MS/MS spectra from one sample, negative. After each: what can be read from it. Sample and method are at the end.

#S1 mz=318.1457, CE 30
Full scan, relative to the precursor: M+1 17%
256.145	100 <C15H18N3O->
318.146	71 <C16H20N3O4- precursor>
238.018	44
300.135	35 <C16H18N3O3->
142.051	34 <C6H8NO3->
116.071	34 <C5H10NO2->
185.093	19 <C8H13N2O3->
157.077	17 <C10H9N2->
80.965	13
132.045	10 <C8H6NO->
187.110	10
172.991	6
231.106	6
201.067	5 <C11H9N2O2->
-> Likely formula C16H21N3O4 ([M-H]-, ion C16H20N3O4-). Class: Carboxylic acids and derivatives. Retention 200 s.
Possible structures for C16H21N3O4 [M-H]- (probability): CC(C)C(NC(=O)C(N)CC1C(=O)Nc2ccccc21)C(=O)O, p=0.10 | not listed, p=0.90

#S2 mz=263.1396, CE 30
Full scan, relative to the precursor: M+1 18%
263.140	100 <C14H19N2O3- precursor>
115.087	61 <C5H11N2O->
80.965	28
147.045	20 <C9H7O2->
206.045	14
79.957	14
164.072	13 <C9H10NO2->
91.055	9 <C7H7->
219.150	9 <C13H19N2O->
183.012	6
139.022	6
234.150	5
162.056	4 <C9H8NO2->
77.911	3
-> The ion is C14H19N2O3-. Retention 203 s.

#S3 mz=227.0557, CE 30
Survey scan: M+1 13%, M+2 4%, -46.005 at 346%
137.061	100 <C8H9O2->
181.051	32 <C9H9O4->
146.905	29
183.114	16
80.965	15
148.041	13
144.909	12
79.957	10
181.070	5
74.025	4
50.019	4
98.080	3
-> The ion is C10H11O6-. Retention 195 s.

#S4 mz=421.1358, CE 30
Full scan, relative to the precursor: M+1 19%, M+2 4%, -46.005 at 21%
255.088	100 <C13H11N4O2->
375.130	2
212.082	1
256.092	1
-> The ion is C18H21N4O8-. Class: Pteridines and derivatives. Retention 205 s.

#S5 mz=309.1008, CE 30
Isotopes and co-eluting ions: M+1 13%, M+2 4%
309.100	100 <C12H21O7S- precursor>
209.118	33 <C12H17O3->
227.128	23 <C12H19O4->
80.965	20 <HO3S->
79.957	4
291.090	4 <C12H19O6S->
229.053	3 <C10H13O4S->
265.063	1
96.960	1 <HO4S->
291.129	1
210.119	1
137.905	1
-> The ion is C12H21O7S-. Retention 208 s.

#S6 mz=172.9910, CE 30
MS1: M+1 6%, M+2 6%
172.991	100 <C6H5O4S- precursor>
93.034	51 <C6H5O->
79.957	9
109.029	1
-> [M-H]- of C6H6O4S: Phenylsulfate, O=S(=O)(O)Oc1ccccc1. Retention 202 s.
Possible structures for C6H6O4S [M-H]- (probability): Phenylsulfate, O=S(=O)(O)Oc1ccccc1, p=0.91 | not listed, p=0.09

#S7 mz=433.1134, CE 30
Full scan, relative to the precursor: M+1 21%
313.071	100 <C17H13O6->
343.081	61 <C18H15O7->
285.076	30 <C16H13O5->
315.088	16
355.079	6
80.966	6
151.041	5 <C8H7O3->
61.988	4
297.077	4
325.070	4
313.117	4
313.035	3
-> Likely formula C21H22O10 ([M-H]-, ion C21H21O10-). Retention 197 s.

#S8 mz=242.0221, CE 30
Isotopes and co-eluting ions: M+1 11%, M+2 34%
206.045	100 <C10H8NO4->
162.056	35 <C9H8NO2->
124.007	3
207.049	2
188.035	2
162.021	1
-> The ion is C10H9ClNO4-. Retention 201 s.

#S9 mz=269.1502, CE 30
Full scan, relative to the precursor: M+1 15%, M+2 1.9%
269.150	100 <C13H21N2O4- precursor>
251.140	29 <C13H19N2O3->
152.071	17 <C8H10NO2->
108.082	15 <C7H10N->
116.071	13 <C5H10NO2->
169.098	8 <C8H13N2O2->
225.161	8 <C12H21N2O2->
114.056	7 <C5H8NO2->
98.061	7 <C5H8NO->
80.965	4
161.035	3
79.957	3
59.014	3 <C2H3O2->
181.171	3 <C11H21N2->
-> Likely formula C13H22N2O4 ([M-H]-, ion C13H21N2O4-). Retention 195 s.
Possible structures for C13H22N2O4 [M-H]- (probability): O=C(O)CCCCN=CCC=NCCCCC(=O)O (in silico), p=0.12 | CC(CCC(=O)O)N=CC=CNC(C)CCC(=O)O (in silico), p=0.03 | not listed, p=0.85

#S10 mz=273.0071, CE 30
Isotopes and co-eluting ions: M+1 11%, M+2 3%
193.050	100 <C10H9O4->
149.060	6 <C9H9O2->
178.027	5
273.007	5 <C10H9O7S- precursor>
96.960	4
79.957	2
194.054	1
134.037	1
229.018	1
-> Likely formula C10H10O7S ([M-H]-, ion C10H9O7S-). Retention 204 s.
Possible structures for C10H10O7S [M-H]- (probability): ferulic acid 4-sulfate, COc1cc(C=CC(=O)O)ccc1OS(=O)(=O)O, p=0.48 | Isoferulic acid 3-sulfate, COc1ccc(C=CC(=O)O)cc1OS(=O)(=O)O, p=0.09 | not listed, p=0.43

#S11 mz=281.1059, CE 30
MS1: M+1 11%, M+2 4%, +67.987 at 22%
281.106	100 <C11H21O6S- precursor>
79.957	2
80.965	2 <HO3S->
263.094	1 <C11H19O5S->
219.140	1
96.960	1 <HO4S->
-> The ion is C11H21O6S-. Retention 205 s.

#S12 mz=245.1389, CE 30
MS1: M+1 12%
245.139	100 <C12H21O5- precursor>
165.056	14 <C9H9O3->
87.045	12 <C4H7O2->
199.133	9 <C11H19O3->
227.128	9 <C12H19O4->
79.957	8
163.040	5
80.965	5
185.081	4 <C9H13O4->
207.049	3
130.087	3
210.076	3
165.128	3 <C11H17O->
57.034	3 <C3H5O->
-> The ion is C12H21O5-. Retention 204 s.

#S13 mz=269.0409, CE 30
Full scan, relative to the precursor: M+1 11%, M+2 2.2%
61.988	100
206.045	15
162.056	5 <C9H8NO2->
79.957	1
-> The ion is C10H9N2O7-. Retention 201 s.

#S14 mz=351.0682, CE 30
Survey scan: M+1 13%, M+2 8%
213.088	100 <C9H13N2O4->
92.984	56
128.035	30 <C5H6NO3->
170.046	24 <C7H8NO4->
86.025	22 <C3H4NO2->
126.056	17 <C6H8NO2->
153.067	14 <C7H9N2O2->
171.077	14 <C7H11N2O3->
180.016	13 <C5H10NO2S2->
257.077	5 <C10H13N2O6->
80.965	4 <HO3S->
195.077	3
79.957	3
169.098	2
-> Likely formula C12H20N2O6S2 ([M-H]-, ion C12H19N2O6S2-). Retention 207 s.

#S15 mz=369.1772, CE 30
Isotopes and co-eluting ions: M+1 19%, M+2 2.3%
96.009	100 <C4H2NO2->
157.098	82 <C7H13N2O2->
254.114	59 <C11H16N3O4->
114.056	46 <C5H8NO2->
152.072	12 <C8H10NO2->
369.176	8 <C16H25N4O6- precursor>
211.072	4 <C9H11N2O4->
139.088	3
351.168	2
79.958	2
157.122	1
80.965	1
141.031	1
51.043	1
-> The ion is C16H25N4O6-. Retention 196 s.

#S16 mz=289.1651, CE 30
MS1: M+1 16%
289.165	100 <C14H25O6- precursor>
271.155	18 <C14H23O5->
80.965	10
115.040	10 <C5H7O3->
145.051	7 <C6H9O4->
113.061	7 <C6H9O2->
147.118	6 <C11H15->
129.055	5 <C6H9O3->
59.014	5 <C2H3O2->
79.957	4
111.082	3 <C7H11O->
155.107	3 <C9H15O2->
209.047	2
209.155	2 <C13H21O2->
-> Likely formula C14H26O6 ([M-H]-, ion C14H25O6-). Class: Fatty Acyls. Retention 203 s.

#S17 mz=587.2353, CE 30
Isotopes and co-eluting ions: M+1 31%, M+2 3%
128.035	100 <C5H6NO3->
275.103	47 <C14H15N2O4->
293.114	46 <C14H17N2O5->
164.071	36 <C9H10NO2->
257.093	16 <C14H13N2O3->
127.051	7 <C5H7N2O2->
231.114	3
-> The ion is C28H35N4O10-. Retention 197 s.

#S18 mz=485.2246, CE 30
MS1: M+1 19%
485.222	100 <C21H33N4O9- precursor>
227.140	98 <C11H19N2O3->
455.213	61 <C20H31N4O8->
128.035	43 <C5H6NO3->
197.057	37 <C8H9N2O4->
467.210	33
167.045	27 <C7H7N2O3->
225.088	20 <C10H13N2O4->
80.965	14
338.171	14 <C16H24N3O5->
179.046	12 <C8H7N2O3->
437.204	10 <C20H29N4O7->
130.088	10 <C6H12NO2->
116.035	8 <C4H6NO3->
-> Likely formula C21H34N4O9 ([M-H]-, ion C21H33N4O9-). Retention 208 s.

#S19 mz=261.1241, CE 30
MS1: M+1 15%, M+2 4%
261.124	100 <C14H17N2O3- precursor>
113.072	54 <C5H9N2O->
147.045	20 <C9H7O2->
217.135	9 <C13H17N2O->
179.034	8
91.055	8 <C7H7->
181.050	7
164.071	6 <C9H10NO2->
80.965	6
79.957	3
174.056	3 <C10H8NO2->
201.936	2
-> The ion is C14H17N2O3-. Class: Carboxylic acids and derivatives. Retention 196 s.

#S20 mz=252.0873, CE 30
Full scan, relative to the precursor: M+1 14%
74.025	100 <C2H4NO2->
252.087	31 <C12H14NO5- precursor>
193.074	14 <C10H11NO3-•>
208.097	7 <C11H14NO3->
177.055	6 <C10H9O3->
79.957	2
135.044	2
116.035	2
176.071	2
80.965	2
220.060	1
-> Likely formula C12H15NO5 ([M-H]-, ion C12H14NO5-). Class: Carboxylic acids and derivatives. Retention 204 s.
Possible structures for C12H15NO5 [M-H]- (probability): 2-[3-(3-hydroxy-4-methoxyphenyl)propanoylamino]acetic acid, COc1ccc(CCC(=O)NCC(=O)O)cc1O (in silico), p=0.07 | 2-[3-(4-hydroxy-3-methoxyphenyl)propanoylamino]acetic acid, COc1cc(CCC(=O)NCC(=O)O)ccc1O (in silico), p=0.04 | not listed, p=0.89

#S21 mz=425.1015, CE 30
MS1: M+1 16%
343.129	100 <C18H19N2O5->
80.965	70 <HO3S->
325.118	43 <C18H17N2O4->
393.075	32 <C17H17N2O7S->
329.113	31 <C17H17N2O5->
425.100	30 <C18H21N2O8S- precursor>
313.119	15 <C17H17N2O4->
203.058	13 <C11H9NO3-•>
311.103	10 <C17H15N2O4->
285.030	9
79.957	8
189.043	6
361.140	5 <C18H21N2O6->
331.129	2
-> Likely formula C18H22N2O8S ([M-H]-, ion C18H21N2O8S-). Retention 202 s.

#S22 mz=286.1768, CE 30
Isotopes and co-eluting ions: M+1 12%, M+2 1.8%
286.177	100 <C13H24N3O4- precursor>
116.071	87 <C5H10NO2->
242.187	41 <C12H24N3O2->
169.098	24 <C8H13N2O2->
185.166	15 <C10H21N2O->
206.045	4
80.965	4
143.119	4 <C7H15N2O->
185.117	3
229.155	2
117.075	2
79.957	2
73.041	2
115.040	2
-> The ion is C13H24N3O4-. Class: Polypeptides. Retention 199 s.

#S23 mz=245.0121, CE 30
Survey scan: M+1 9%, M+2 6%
245.012	100 <C9H9O6S- precursor>
165.055	62 <C9H9O3->
121.066	8 <C8H9O->
79.957	5
145.087	2
227.129	2
121.102	1
163.040	1
183.138	1
59.014	1
119.050	1
166.059	1
73.029	1
71.050	1
-> Likely formula C9H10O6S ([M-H]-, ion C9H9O6S-). Retention 206 s.
Possible structures for C9H10O6S [M-H]- (probability): 2-[4-(sulfooxy)phenyl]propanoic acid, CC(C(=O)O)c1ccc(OS(=O)(=O)O)cc1, p=0.13 | 3-[4-(sulfooxy)phenyl]propanoic acid, O=C(O)CCc1ccc(OS(=O)(=O)O)cc1, p=0.12 | 3-(3-Hydroxyphenyl)propionic acid sulfate, O=C(O)CCc1cccc(OS(=O)(=O)O)c1, p=0.11 | not listed, p=0.64

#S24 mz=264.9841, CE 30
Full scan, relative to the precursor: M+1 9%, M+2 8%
185.027	100 <C8H9O3S->
201.022	40 <C8H9O4S->
264.984	29 <C8H9O6S2- precursor>
79.957	28
80.965	25 <HO3S->
170.005	12 <C7H6O3S-•>
185.999	10
201.044	3
220.182	3
183.103	2
118.899	2
234.150	2
82.983	2
225.879	2
-> Likely formula C8H10O6S2 ([M-H]-, ion C8H9O6S2-). Retention 205 s.
Possible structures for C8H10O6S2 [M-H]- (probability): 2-ethylbenzene-1,4-disulfonic acid, CCc1cc(S(=O)(=O)O)ccc1S(=O)(=O)O, p=0.24 | 5-ethylbenzene-1,3-disulfonic acid, CCc1cc(S(=O)(=O)O)cc(S(=O)(=O)O)c1, p=0.12 | 4-ethylbenzene-1,3-disulfonic acid, CCc1ccc(S(=O)(=O)O)cc1S(=O)(=O)O, p=0.06 | not listed, p=0.58

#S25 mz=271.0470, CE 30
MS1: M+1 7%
227.057	100 <C11H7N4O2->
271.047	20 <C12H7N4O4- precursor>
184.052	5 <C10H6N3O->
80.965	5
79.957	4
228.039	4
96.960	2
100.070	2
209.118	2
83.051	2
55.046	2
-> Likely formula C12H8N4O4 ([M-H]-, ion C12H7N4O4-). Retention 207 s.

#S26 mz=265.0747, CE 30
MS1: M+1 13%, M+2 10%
80.965	100 <HO3S->
183.102	92 <C10H15O3->
265.075	29 <C10H17O6S- precursor>
79.957	4
219.846	4
160.117	3
-> The ion is C10H17O6S-. Retention 199 s.

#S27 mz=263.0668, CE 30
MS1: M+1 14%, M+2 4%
219.077	100 <C11H11N2O3->
263.065	13 <C12H11N2O5- precursor>
235.072	10 <C11H11N2O4->
80.965	10
181.087	6
116.072	5
127.088	5
79.957	4
220.080	3
91.055	3
191.082	3
147.092	2
137.096	2
219.105	2
-> Likely formula C12H12N2O5 ([M-H]-, ion C12H11N2O5-). Retention 196 s.

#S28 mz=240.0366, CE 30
240.036	100 <C7H14NO4S2- precursor>
80.965	27 <HO3S->
176.075	17 <C7H14NO2S->
158.064	9 <C7H12NOS->
160.080	7 <C7H14NOS->
79.957	5
100.077	3 <C5H10NO->
126.092	1 <C7H12NO->
196.062	1
74.024	1
195.913	1
96.960	1
74.007	1
135.081	1
-> The ion is C7H14NO4S2-. Retention 203 s.

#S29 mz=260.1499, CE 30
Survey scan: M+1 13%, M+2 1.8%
260.150	100 <C12H22NO5- precursor>
74.025	68 <C2H4NO2->
180.038	4
221.842	3
181.050	3
113.072	3
80.965	3
79.957	2
131.091	2
179.034	2
130.087	2
170.120	2
128.035	2
200.128	1
-> Likely formula C12H23NO5 ([M-H]-, ion C12H22NO5-). Retention 197 s.

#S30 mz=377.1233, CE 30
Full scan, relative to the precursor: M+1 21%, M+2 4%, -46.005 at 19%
331.118	100 <C18H19O6->
301.107	15 <C17H17O5->
80.965	2
332.121	2
262.127	1
315.132	1
-> The ion is C19H21O8-. Retention 206 s.

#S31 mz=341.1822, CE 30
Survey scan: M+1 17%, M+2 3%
341.183	100 <C15H25N4O5- precursor>
227.140	67 <C11H19N2O3->
130.087	16 <C6H12NO2->
240.171	13 <C12H22N3O2->
113.036	8 <C4H5N2O2->
80.965	7
297.193	6 <C14H25N4O3->
183.150	6 <C10H19N2O->
79.957	5
184.109	4 <C8H14N3O2->
210.089	4
200.140	3 <C9H18N3O2->
73.041	3 <C2H5N2O->
160.842	3
-> Likely formula C15H26N4O5 ([M-H]-, ion C15H25N4O5-). Retention 197 s.

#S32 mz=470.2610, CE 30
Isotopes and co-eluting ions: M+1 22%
440.251	100 <C20H34N5O6->
470.262	65 <C21H36N5O7- precursor>
171.078	30 <C7H11N2O3->
201.088	16 <C8H13N2O4->
139.088	12 <C7H11N2O->
408.262	12
73.041	10 <C2H5N2O->
186.124	9 <C8H16N3O2->
224.176	6 <C12H22N3O->
268.166	5 <C13H22N3O3->
114.056	5 <C5H8NO2->
195.114	5 <C10H15N2O2->
396.263	4
383.230	4 <C18H31N4O5->
-> Likely formula C21H37N5O7 ([M-H]-, ion C21H36N5O7-). Retention 204 s.

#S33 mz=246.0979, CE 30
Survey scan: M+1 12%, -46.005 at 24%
210.077	100 <C10H12NO4->
166.059	88
130.087	38 <C6H12NO2->
166.085	27
79.957	25
165.055	25 <C9H9O3->
228.087	21 <C10H14NO5->
80.965	16
122.069	10
184.096	9
109.017	8
140.108	8 <C8H14NO->
72.994	7 <C2HO3->
96.960	6
-> The ion is C10H16NO6-. This ion alone may not settle the call. Retention 206 s.

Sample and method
Sample origin: Mus musculus
Acquired on: Thermo Orbitrap Exploris 120
Preparation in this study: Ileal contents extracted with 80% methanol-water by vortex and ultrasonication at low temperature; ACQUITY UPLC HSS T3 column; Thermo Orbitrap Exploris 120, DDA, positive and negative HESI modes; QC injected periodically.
Dose: 12 mg/kg
Material: ileal contents
Extract: 80% methanol-water
Treatment: sodium fluoride (gavage)
Strain: C57BL/6J
Time: 8 weeks
Dataset: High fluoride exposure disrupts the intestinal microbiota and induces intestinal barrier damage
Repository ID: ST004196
